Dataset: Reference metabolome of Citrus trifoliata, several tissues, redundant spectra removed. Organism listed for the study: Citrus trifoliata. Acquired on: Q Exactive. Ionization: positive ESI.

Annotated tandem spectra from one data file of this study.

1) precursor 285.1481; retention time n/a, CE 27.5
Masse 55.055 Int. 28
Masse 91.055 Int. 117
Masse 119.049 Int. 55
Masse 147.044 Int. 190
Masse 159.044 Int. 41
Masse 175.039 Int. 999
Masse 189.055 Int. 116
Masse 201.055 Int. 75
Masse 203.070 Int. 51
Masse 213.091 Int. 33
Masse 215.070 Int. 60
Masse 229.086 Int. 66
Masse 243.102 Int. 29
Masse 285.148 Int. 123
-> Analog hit: 8-geranylumbelliferone | CC(C)=CCCC(C)=CCc1c(O)ccc2ccc(=O)oc12 | [M+H]+ | delta -14.0157 | -CH2. That gives C18H20O3 ([M+H]+). Probably one CH2 fewer (demethylated form or lower homolog); the site is not known. The scaffold is a hypothesis.
Peaks: m/z 91.055 C7H7+ | m/z 119.049 C8H7O+ | m/z 147.044 C9H7O2+ | m/z 159.044 C10H7O2+ | m/z 175.039 C10H7O3+ | m/z 189.055 C11H9O3+ | m/z 201.055 C12H9O3+ | m/z 203.070 C12H11O3+ | m/z 215.070 C13H11O3+ | m/z 229.086 C14H13O3+ | m/z 243.102 C15H15O3+ | m/z 285.148 precursor

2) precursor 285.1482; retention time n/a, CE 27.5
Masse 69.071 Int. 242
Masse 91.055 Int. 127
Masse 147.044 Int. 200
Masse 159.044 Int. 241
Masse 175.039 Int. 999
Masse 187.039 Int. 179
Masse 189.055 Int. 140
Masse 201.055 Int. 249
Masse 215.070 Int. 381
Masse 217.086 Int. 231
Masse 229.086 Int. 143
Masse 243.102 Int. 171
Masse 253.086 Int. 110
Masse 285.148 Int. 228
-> Ion formula C18H21O3+; adduct and structure open. Estimated probability 1.00.
Peaks: m/z 69.071 C5H9+ | m/z 91.055 C7H7+ | m/z 147.044 C9H7O2+ | m/z 159.044 C10H7O2+ | m/z 175.039 C10H7O3+ | m/z 187.039 C11H7O3+ | m/z 189.055 C11H9O3+ | m/z 201.055 C12H9O3+ | m/z 215.070 C13H11O3+ | m/z 217.086 C13H13O3+ | m/z 229.086 C14H13O3+ | m/z 243.102 C15H15O3+ | m/z 285.148 precursor
Ranked candidates for C18H20O3 [M+H]+: 8-(3,6-dimethylhepta-2,5-dienyl)-7-hydroxychromen-2-one, CC(C)=CCC(C)=CCc1c(O)ccc2ccc(=O)oc12: 12% | something else: 88%

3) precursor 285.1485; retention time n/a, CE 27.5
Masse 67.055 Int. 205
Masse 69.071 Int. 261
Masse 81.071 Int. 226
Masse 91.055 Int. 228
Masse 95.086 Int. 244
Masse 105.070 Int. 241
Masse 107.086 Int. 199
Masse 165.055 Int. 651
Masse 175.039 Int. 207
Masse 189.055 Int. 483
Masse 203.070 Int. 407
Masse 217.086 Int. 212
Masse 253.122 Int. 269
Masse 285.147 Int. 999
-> Ion formula C18H21O3+; adduct and structure open. Estimated probability 0.99.
Peaks: m/z 67.055 C5H7+ | m/z 69.071 C5H9+ | m/z 81.071 C6H9+ | m/z 91.055 C7H7+ | m/z 95.086 C7H11+ | m/z 105.070 C8H9+ | m/z 107.086 C8H11+ | m/z 165.055 C9H9O3+ | m/z 175.039 C10H7O3+ | m/z 189.055 C11H9O3+ | m/z 203.070 C12H11O3+ | m/z 217.086 C13H13O3+ | m/z 253.122 C17H17O2+ | m/z 285.147 precursor

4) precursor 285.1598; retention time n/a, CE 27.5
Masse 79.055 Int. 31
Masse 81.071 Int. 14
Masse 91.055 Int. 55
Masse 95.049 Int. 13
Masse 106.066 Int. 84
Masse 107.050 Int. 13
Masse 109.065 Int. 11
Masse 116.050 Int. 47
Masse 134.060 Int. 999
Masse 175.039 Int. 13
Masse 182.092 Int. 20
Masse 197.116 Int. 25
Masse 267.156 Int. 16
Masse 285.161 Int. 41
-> Likely formula C17H20N2O2 ([M+H]+, ion C17H21N2O2+). Class: Benzene and substituted derivatives. Estimated probability 0.82.
Peaks: m/z 91.055 C7H7+ | m/z 106.066 C7H8N+ | m/z 116.050 C8H6N+ | m/z 134.060 C8H8NO+ | m/z 285.161 precursor
Ranked candidates for C17H20N2O2 [M+H]+: N-[2-(4-methoxyphenyl)ethyl]-2-(methylamino)benzamide, CNc1ccccc1C(=O)NCCc1ccc(OC)cc1: 13% | something else: 87%

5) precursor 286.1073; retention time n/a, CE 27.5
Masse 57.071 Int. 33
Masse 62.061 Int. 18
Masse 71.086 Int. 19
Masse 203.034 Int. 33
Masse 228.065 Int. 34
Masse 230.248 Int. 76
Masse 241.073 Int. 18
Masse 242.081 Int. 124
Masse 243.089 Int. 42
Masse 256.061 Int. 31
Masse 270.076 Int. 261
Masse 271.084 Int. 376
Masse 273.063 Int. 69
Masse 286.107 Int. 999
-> Likely formula C16H15NO4 ([M+H]+, ion C16H16NO4+). Estimated probability 0.94.
Peaks: m/z 57.071 C4H9+ | m/z 62.061 C2H8NO+ | m/z 203.034 C11H7O4+ | m/z 228.065 C13H10NO3+ | m/z 242.081 C14H12NO3+ | m/z 243.089 C14H13NO3+• | m/z 256.061 C14H10NO4+ | m/z 270.076 C15H12NO4+ | m/z 271.084 C15H13NO4+• | m/z 286.107 precursor

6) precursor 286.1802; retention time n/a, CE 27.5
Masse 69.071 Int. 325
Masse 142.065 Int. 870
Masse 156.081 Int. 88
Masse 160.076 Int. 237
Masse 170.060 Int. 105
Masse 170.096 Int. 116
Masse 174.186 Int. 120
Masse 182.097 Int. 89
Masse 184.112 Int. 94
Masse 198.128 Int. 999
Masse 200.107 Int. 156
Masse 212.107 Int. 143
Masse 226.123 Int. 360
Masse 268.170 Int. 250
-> Likely formula C18H23NO2 ([M+H]+, ion C18H24NO2+). Class: Indoles and derivatives. Estimated probability 0.94.
Peaks: m/z 69.071 C5H9+ | m/z 142.065 C10H8N+ | m/z 156.081 C11H10N+ | m/z 160.076 C10H10NO+ | m/z 170.060 C11H8NO+ | m/z 170.096 C12H12N+ | m/z 182.097 C13H12N+ | m/z 184.112 C13H14N+ | m/z 198.128 C14H16N+ | m/z 200.107 C13H14NO+ | m/z 212.107 C14H14NO+ | m/z 226.123 C15H16NO+ | m/z 268.170 C18H22NO+

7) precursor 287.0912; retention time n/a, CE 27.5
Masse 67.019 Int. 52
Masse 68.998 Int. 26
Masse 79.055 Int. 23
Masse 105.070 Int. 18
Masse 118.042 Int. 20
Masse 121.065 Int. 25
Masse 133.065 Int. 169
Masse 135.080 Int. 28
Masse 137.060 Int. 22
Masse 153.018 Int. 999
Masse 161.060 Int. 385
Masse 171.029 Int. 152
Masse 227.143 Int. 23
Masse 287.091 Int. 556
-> [M+H]+, C16H14O5, COc1ccc(C2CC(=O)c3c(O)cc(O)cc3O2)cc1, isosakuranetin [level 2]. Belongs to Phenylpropanoids and polyketides / Flavonoids.
Peaks: m/z 67.019 C4H3O+ | m/z 68.998 C3HO2+ | m/z 79.055 C6H7+ | m/z 105.070 C8H9+ | m/z 121.065 C8H9O+ | m/z 133.065 C9H9O+ | m/z 135.080 C9H11O+ | m/z 137.060 C8H9O2+ | m/z 153.018 C7H5O4+ | m/z 161.060 C10H9O2+ | m/z 171.029 C7H7O5+ | m/z 287.091 precursor

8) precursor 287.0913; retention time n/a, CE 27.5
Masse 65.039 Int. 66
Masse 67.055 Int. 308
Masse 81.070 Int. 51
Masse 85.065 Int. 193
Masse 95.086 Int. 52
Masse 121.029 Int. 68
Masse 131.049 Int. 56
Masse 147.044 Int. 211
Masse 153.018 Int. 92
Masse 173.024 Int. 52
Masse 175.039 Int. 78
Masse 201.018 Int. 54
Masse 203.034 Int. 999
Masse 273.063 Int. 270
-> Likely formula C16H14O5 ([M+H]+, ion C16H15O5+). Class: Coumarins and derivatives. Estimated probability 0.90.
Peaks: m/z 65.039 C5H5+ | m/z 67.055 C5H7+ | m/z 81.070 C6H9+ | m/z 85.065 C5H9O+ | m/z 121.029 C7H5O2+ | m/z 131.049 C9H7O+ | m/z 147.044 C9H7O2+ | m/z 153.018 C7H5O4+ | m/z 175.039 C10H7O3+ | m/z 203.034 C11H7O4+
Ranked candidates: Heraclenin, CC1(C)OC1COc1c2occc2cc2ccc(=O)oc12 as [M+H]+: 27% | HY-N3480, C=C(C)C(O)COc1c2occc2cc2ccc(=O)oc12 as [M+H]+: 7% | Heraclenol, CC(C)(O)C(O)COc1c2occc2cc2ccc(=O)oc12 as [M+H-H2O]+: 5% | something else: 61%

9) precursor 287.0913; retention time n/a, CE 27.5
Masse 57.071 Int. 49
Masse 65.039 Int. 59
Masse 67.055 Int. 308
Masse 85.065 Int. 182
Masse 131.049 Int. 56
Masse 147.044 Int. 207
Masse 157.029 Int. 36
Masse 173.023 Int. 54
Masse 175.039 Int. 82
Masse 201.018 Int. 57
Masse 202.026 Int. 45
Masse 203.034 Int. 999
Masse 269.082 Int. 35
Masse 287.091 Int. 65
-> Likely formula C16H14O5 ([M+H]+, ion C16H15O5+). Class: Coumarins and derivatives. Estimated probability 0.95.
Peaks: m/z 57.071 C4H9+ | m/z 65.039 C5H5+ | m/z 67.055 C5H7+ | m/z 85.065 C5H9O+ | m/z 131.049 C9H7O+ | m/z 147.044 C9H7O2+ | m/z 175.039 C10H7O3+ | m/z 203.034 C11H7O4+ | m/z 287.091 precursor
Ranked candidates: Heraclenin, CC1(C)OC1COc1c2occc2cc2ccc(=O)oc12 as [M+H]+: 27% | HY-N3480, C=C(C)C(O)COc1c2occc2cc2ccc(=O)oc12 as [M+H]+: 7% | Heraclenol, CC(C)(O)C(O)COc1c2occc2cc2ccc(=O)oc12 as [M+H-H2O]+: 5% | something else: 61%

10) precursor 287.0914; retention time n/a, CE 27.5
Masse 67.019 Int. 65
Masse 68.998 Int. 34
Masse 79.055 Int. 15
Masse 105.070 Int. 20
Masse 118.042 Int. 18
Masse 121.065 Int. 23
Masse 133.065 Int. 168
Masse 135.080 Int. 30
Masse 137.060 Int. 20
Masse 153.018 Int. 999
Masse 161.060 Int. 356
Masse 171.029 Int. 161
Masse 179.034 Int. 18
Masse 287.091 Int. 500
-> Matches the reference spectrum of isosakuranetin. Formula C16H14O5, ion [M+H]+, structure COc1ccc(C2CC(=O)c3c(O)cc(O)cc3O2)cc1. Belongs to Phenylpropanoids and polyketides / Flavonoids.
Peaks: m/z 67.019 C4H3O+ | m/z 68.998 C3HO2+ | m/z 79.055 C6H7+ | m/z 105.070 C8H9+ | m/z 121.065 C8H9O+ | m/z 133.065 C9H9O+ | m/z 135.080 C9H11O+ | m/z 137.060 C8H9O2+ | m/z 153.018 C7H5O4+ | m/z 161.060 C10H9O2+ | m/z 171.029 C7H7O5+ | m/z 179.034 C9H7O4+ (piece *C1CC(=O)c2c(O)cc(O)cc2O1) | m/z 287.091 precursor

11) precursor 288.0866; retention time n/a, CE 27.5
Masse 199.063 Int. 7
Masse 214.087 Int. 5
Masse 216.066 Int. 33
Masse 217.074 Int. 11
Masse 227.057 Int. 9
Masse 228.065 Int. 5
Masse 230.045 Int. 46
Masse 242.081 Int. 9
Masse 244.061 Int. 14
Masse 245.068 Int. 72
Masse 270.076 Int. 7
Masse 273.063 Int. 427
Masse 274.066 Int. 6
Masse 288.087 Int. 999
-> Likely formula C15H13NO5 ([M+H]+, ion C15H14NO5+). Estimated probability 0.99.
Peaks: m/z 216.066 C12H10NO3+ | m/z 230.045 C12H8NO4+ | m/z 245.068 C13H11NO4+• | m/z 273.063 C14H11NO5+• | m/z 288.087 precursor

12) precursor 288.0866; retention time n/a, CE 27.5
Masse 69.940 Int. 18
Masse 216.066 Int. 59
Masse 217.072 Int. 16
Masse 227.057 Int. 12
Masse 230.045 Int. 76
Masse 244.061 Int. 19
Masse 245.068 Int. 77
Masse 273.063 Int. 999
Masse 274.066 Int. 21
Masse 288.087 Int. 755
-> Likely formula C15H13NO5 ([M+H]+, ion C15H14NO5+). Estimated probability 1.00.
Peaks: m/z 216.066 C12H10NO3+ | m/z 230.045 C12H8NO4+ | m/z 273.063 C14H11NO5+• | m/z 288.087 precursor
